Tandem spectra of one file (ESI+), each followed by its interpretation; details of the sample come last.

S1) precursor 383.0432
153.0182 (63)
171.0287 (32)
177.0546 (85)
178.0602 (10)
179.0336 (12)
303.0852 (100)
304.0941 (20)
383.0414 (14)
Likely formula C16H14O9S ([M+H]+, ion C16H15O9S+). (p = 1.00). Retention 3.1 min.
Candidates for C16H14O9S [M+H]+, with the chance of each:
hesperetin 3'-O-sulfate, COc1ccc(C2CC(=O)c3c(O)cc(O)cc3O2)cc1OS(=O)(=O)O: 0.08
Hesperetin 5-sulfate, COc1ccc(C2CC(=O)c3c(cc(O)cc3OS(=O)(=O)O)O2)cc1O: 0.03
COc1ccc(C=CC(=O)c2c(O)cc(O)cc2O)cc1OS(=O)(=O)O: 0.03
not listed: 0.86

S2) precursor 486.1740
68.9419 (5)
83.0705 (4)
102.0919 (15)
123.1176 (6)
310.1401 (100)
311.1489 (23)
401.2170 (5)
Likely formula C23H29NO9 ([M+Na]+, ion C23H29NNaO9+). Class: Organooxygen compounds. Another ion of the same compound would help confirm this. (p = 0.92). Retention 3.1 min.

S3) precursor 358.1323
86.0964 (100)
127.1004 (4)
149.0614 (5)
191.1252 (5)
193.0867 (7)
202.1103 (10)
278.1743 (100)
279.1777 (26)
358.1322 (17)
Likely formula C16H23NO6S ([M+H]+, ion C16H24NO6S+). (p = 0.96). Retention 3.3 min.
Candidates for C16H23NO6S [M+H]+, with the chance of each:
Desmethyltetrahydropiperine sulfate, O=C(CCCCc1ccc(O)c(OS(=O)(=O)O)c1)N1CCCCC1: 0.50
O=C(CCCCc1ccc(OS(=O)(=O)O)c(O)c1)N1CCCCC1 (in silico): 0.03
not listed: 0.47

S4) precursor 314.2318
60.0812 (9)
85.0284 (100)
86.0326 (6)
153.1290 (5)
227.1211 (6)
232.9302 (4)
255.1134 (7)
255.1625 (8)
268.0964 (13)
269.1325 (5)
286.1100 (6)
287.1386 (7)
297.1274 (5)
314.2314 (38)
Composition C17H32NO4+; not identified further. Class: Fatty Acyls. (p = 1.00). Retention 3.7 min.

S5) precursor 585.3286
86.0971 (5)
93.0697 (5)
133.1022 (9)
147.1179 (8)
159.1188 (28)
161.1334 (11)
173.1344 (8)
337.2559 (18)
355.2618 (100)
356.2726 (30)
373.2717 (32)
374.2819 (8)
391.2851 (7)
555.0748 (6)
Composition C30H49O11+; not identified further. Class: Steroids and steroid derivatives. (p = 0.99). Retention 3.7 min.
Candidates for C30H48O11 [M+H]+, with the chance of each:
hyocholate 6-O-(beta-glucuronate), CC(CCC(=O)O)C1CCC2C3C(O)C(OC4OC(C(=O)O)C(O)C(O)C4O)C4CC(O)CCC4(C)C3CCC12C: 0.08
CC(CCC(=O)O)C1CCC2C3C(OC4OC(C(=O)O)C(O)C(O)C4O)C(O)C4CC(O)CCC4(C)C3CCC12C: 0.06
not listed: 0.86

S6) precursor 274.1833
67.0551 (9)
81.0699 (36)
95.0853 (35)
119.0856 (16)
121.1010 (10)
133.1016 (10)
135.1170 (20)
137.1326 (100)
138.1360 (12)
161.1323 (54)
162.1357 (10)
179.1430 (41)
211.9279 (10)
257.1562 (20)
Composition C14H28NO2S+; not identified further. (p = 0.96). Retention 3.7 min.

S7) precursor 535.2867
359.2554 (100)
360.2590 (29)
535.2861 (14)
Likely formula C27H44O9 ([M+Na]+, ion C27H44NaO9+). Class: Steroids and steroid derivatives. (p = 0.97). Retention 3.8 min.
Candidates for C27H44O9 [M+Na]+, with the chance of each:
Pregnanetriol 3a-O-b-glucuronide, CC(O)C1(O)CCC2C3CCC4CC(OC5OC(C(=O)O)C(O)C(O)C5O)CCC4(C)C3CCC21C: 0.09
CC(O)C1CCC2C3CC(O)C4CC(OC5OC(C(=O)O)C(O)C(O)C5O)CCC4(C)C3CCC12C: 0.04
not listed: 0.87

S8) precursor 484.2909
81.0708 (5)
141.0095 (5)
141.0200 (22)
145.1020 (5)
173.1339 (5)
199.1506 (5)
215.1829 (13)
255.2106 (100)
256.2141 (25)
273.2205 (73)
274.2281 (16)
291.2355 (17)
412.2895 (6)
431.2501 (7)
Composition C25H42NO8+; not identified further. Class: Steroids and steroid derivatives. (p = 1.00). Retention 3.9 min.

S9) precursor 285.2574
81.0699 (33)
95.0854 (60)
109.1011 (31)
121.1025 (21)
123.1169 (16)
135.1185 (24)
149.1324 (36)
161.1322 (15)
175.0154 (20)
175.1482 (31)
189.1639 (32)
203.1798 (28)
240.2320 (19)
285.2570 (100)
Composition C21H33+; not identified further. Class: Steroids and steroid derivatives. (p = 1.00). Retention 4.1 min.
Candidates, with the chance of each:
pregnanediol, CC(O)C1CCC2C3CCC4CC(O)CCC4(C)C3CCC12C as [M+H-2H2O]+: 0.45
5alpha-pregnene-3beta-ol, C=CC1CCC2C3CCC4CC(O)CCC4(C)C3CCC12C as [M+H-H2O]+: 0.04
not listed: 0.51

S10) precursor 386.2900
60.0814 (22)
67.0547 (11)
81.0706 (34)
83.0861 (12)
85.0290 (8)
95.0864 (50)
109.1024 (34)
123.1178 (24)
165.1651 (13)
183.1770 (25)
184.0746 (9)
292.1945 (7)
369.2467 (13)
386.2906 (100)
Composition C21H40NO5+; not identified further. (p = 0.95). Retention 4.2 min.

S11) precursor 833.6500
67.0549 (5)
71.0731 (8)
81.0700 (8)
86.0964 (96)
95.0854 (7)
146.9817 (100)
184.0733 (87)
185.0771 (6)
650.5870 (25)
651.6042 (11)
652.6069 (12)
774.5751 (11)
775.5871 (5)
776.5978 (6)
Likely formula C47H91N2O6P ([M+Na]+, ion C47H91N2NaO6P+). (p = 0.94). Retention 5.3 min.

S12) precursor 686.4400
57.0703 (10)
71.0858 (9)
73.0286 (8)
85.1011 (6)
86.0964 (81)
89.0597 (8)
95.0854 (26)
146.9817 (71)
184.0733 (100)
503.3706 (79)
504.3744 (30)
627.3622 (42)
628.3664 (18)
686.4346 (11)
Composition C34H66NNaO9P+; not identified further. Class: Glycerophospholipids. (p = 0.93). Retention 5.6 min.

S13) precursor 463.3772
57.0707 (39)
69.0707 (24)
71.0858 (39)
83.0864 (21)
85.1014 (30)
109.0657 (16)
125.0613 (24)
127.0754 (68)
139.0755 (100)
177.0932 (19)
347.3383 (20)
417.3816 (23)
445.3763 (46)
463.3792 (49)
Composition C29H51O4+; not identified further. (p = 0.98). Retention 6.0 min.
Candidates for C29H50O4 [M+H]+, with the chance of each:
CC1=C(C)C(=O)C2(CCC(C)(O)CCCC(C)CCCC(C)CCCC(C)C)OC2(C)C1=O: 0.13
Alpha-Tocospiro A, CC(=O)C1(O)C(C)=C(C)C(=O)C12CCC(C)(CCCC(C)CCCC(C)CCCC(C)C)O2: 0.13
CC1=C(CCC(C)(O)CCCC(C)CCCC(C)CCCC(C)C)C(=O)C2(C)OC2(C)C1=O: 0.10
CC1=C2CCC(C)(CCCC(C)CCCC(C)CCCC(C)C)OC23OC3(C)C(C)(O)C1=O: 0.08
CC1=C(C)C(=O)C2(C)OC(C)(CCCC(C)CCCC(C)CCCC(C)C)CCC2(O)C1=O: 0.07
not listed: 0.49

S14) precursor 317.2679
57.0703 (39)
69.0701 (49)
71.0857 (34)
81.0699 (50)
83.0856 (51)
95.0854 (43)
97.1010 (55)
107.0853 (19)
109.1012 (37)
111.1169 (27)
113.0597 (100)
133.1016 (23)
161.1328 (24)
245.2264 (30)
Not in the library, but it fragments like FA 18:1 offset by +34.0055 = +H2O2. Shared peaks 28, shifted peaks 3. So [M+H]+ of C18H36O4. The link is tentative. Retention 6.0 min.

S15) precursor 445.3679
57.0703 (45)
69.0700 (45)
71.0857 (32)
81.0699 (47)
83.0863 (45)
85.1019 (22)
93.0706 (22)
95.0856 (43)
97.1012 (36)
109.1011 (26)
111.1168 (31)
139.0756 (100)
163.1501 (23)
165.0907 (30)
Composition C29H49O3+; not identified further. (p = 0.98). Retention 6.1 min.
Candidates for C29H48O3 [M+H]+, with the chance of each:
CC(=CC(=O)c1c(C)c(O)c(C)c(C)c1O)CCCC(C)CCCC(C)CCCC(C)C: 0.06
CC(=CCC1=C(C)C(=O)C2(C)OC2(C)C1=O)CCCC(C)CCCC(C)CCCC(C)C: 0.03
Cc1c(C)c2c(c(C=O)c1O)CCC(C)(CCCC(C)CCCC(C)CCCC(C)C)O2: 0.03
Cc1cc2c(c(C)c1O)C(=O)CC(C)(CCCC(C)CCCC(C)CCCCC(C)C)O2 (in silico): 0.03
not listed: 0.85

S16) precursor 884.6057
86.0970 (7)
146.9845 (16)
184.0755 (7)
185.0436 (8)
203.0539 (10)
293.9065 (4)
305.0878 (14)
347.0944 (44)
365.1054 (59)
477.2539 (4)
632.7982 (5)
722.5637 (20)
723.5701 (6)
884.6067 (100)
Lipid Hex2Cer 34:1;O2 (C46H87NO13, [M+Na]+); chains and positions are not fixed. (p = 0.90). Retention 6.1 min.

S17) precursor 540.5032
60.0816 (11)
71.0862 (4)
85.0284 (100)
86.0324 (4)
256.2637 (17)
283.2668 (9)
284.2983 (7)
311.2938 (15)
Composition C33H66NO4+; not identified further. Class: Fatty Acyls. (p = 1.00). Retention 6.2 min.

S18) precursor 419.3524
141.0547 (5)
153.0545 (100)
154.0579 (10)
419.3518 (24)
Likely formula C27H46O3 ([M+H]+, ion C27H47O3+). (p = 0.91). Retention 6.3 min.
Candidates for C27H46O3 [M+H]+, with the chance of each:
CCCCCCCCCCCCCCCCCCCCC1=CC(=O)C=C(OC)C1=O (in silico): 0.08
COc1c(O)cc(O)cc1CCC(C)CCCC(C)CCCC(C)CCC=C(C)C: 0.04
not listed: 0.88

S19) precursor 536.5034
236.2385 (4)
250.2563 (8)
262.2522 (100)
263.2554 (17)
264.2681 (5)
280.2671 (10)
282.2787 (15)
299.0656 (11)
Likely formula C34H65NO3 ([M+H]+, ion C34H66NO3+). Class: Sphingolipids. (p = 0.97). Retention 6.6 min.

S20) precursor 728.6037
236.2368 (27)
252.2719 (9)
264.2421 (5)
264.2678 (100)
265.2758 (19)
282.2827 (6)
Lipid: HexCer 18:1;O2/18:0 (C42H81NO8, [M+H]+). Retention 6.7 min.

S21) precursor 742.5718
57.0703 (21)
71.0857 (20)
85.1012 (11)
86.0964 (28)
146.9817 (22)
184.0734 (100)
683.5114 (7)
Likely formula C42H80NO7P ([M+H]+, ion C42H81NO7P+). Class: Glycerophospholipids. (p = 0.95). Retention 6.8 min.

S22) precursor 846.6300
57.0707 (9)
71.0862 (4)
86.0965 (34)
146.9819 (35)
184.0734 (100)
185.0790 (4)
Composition C48H90NNaO7P+; not identified further. Class: Glycerophospholipids. Another ion of the same compound would help confirm this. (p = 0.91). Retention 7.6 min.

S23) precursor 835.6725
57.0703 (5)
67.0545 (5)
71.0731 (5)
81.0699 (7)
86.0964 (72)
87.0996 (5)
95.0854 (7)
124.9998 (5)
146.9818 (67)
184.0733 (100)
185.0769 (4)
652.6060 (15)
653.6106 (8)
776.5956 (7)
Composition C47H93N2NaO6P+; not identified further. Class: Sphingolipids. (p = 0.98). Retention 7.7 min.

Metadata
Organism: Homo sapiens
Mass spectrometer: Q Exactive
Preparation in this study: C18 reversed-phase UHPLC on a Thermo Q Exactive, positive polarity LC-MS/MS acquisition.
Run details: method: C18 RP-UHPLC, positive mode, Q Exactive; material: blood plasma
Data set: ONR HumanStudy
Accession: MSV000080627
